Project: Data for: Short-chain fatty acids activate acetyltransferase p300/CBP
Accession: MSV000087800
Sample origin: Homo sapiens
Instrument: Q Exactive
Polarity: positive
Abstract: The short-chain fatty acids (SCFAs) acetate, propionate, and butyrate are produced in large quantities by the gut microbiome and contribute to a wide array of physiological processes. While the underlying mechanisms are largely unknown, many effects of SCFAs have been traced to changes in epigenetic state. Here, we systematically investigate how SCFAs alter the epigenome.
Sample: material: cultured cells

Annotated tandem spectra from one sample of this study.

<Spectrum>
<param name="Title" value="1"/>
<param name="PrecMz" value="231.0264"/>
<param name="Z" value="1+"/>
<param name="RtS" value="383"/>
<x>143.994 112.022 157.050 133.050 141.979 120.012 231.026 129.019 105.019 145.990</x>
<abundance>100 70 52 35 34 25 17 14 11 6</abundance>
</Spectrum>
C8H11N2O2S2+; most likely C8H10N2O2S2 as [M+H]+. No structure assigned.
Structure candidates for C8H10N2O2S2 [M+H]+, most likely first: 2-amino-3-(pyridin-2-yldisulfanyl)propanoic acid, NC(CSSc1ccccn1)C(=O)O (52%) | other (48%)
Peak formulas, by exact mass: m/z 231.026 precursor | m/z 143.994 C5H6NS2+ (C3H5NO2 lost) | m/z 141.979 C5H4NS2+ (C3H7NO2 lost) | m/z 120.012 C3H6NO2S+ | m/z 112.022 C5H6NS+

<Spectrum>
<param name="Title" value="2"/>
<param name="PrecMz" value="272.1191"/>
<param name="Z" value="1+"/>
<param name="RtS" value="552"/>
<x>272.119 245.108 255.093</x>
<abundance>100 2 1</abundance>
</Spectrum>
C18H14N3+; most likely C18H13N3 as [M+H]+. No structure assigned.
Peak formulas, by exact mass: m/z 272.119 precursor | m/z 255.093 C18H11N2+ (NH3 lost) | m/z 245.108 C17H13N2+ (HCN lost)

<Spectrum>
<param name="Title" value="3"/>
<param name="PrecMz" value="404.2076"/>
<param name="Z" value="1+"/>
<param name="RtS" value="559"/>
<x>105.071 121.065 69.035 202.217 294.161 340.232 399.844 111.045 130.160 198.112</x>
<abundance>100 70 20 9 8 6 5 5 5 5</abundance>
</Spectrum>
C22H30NO6+; most likely C22H26O6 as [M+NH4]+. No structure assigned.
Structure candidates for C22H26O6 [M+NH4]+, most likely first: Cc1ccc(C2OC3COC(c4ccc(C)cc4)OC3C(C(O)CO)O2)cc1 (47%) | Cc1ccc(C2OCC(C(O)C(O)C3COC(c4ccc(C)cc4)O3)O2)cc1 (9%) | Cc1ccccc1C1OC2COC(c3ccccc3C)OC2C(C(O)CO)O1 (4%) | Cc1ccc(C2OCC(C3OC(c4ccc(C)cc4)OC3C(O)CO)O2)cc1 (3%) | other (37%)
Peak formulas, by exact mass: m/z 121.065 C8H9O+ | m/z 111.045 C6H7O2+ | m/z 105.071 C8H9+ | m/z 69.035 C4H5O+

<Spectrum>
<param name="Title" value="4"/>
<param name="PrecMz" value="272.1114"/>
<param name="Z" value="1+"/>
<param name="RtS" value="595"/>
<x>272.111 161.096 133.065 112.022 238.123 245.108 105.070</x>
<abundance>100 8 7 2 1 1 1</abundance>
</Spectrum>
C16H18NOS+; most likely C16H17NOS as [M+H]+. No structure assigned.
Structure candidates for C16H17NOS [M+H]+, most likely first: 1-(4-ethylphenyl)-2-pyridin-2-ylsulfanylpropan-1-one, CCc1ccc(C(=O)C(C)Sc2ccccn2)cc1 (23%) | other (77%)
Peak formulas, by exact mass: m/z 272.111 precursor | m/z 238.123 C16H16NO+ (H2S lost) | m/z 161.096 C11H13O+ | m/z 133.065 C9H9O+ | m/z 112.022 C5H6NS+ | m/z 105.070 C8H9+

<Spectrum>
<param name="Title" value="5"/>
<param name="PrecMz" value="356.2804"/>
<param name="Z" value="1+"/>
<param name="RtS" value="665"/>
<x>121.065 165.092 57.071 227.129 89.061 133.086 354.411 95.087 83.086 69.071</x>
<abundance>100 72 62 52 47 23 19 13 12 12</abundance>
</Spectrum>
C20H38NO4+; most likely C20H34O4 as [M+NH4]+. No structure assigned.
Structure candidates for C20H34O4 [M+NH4]+, most likely first: CC(C)(C)CC(C)(C)c1ccc(OCCOCCOCCO)cc1 (44%) | 2-[2-[2-(2,6-ditert-butylphenoxy)ethoxy]ethoxy]ethanol, CC(C)(C)c1cccc(C(C)(C)C)c1OCCOCCOCCO (6%) | other (50%)
Peak formulas, by exact mass: m/z 227.129 C12H19O4+ | m/z 165.092 C10H13O2+ | m/z 121.065 C8H9O+ | m/z 95.087 C7H11+ | m/z 83.086 C6H11+ | m/z 69.071 C5H9+ | m/z 57.071 C4H9+
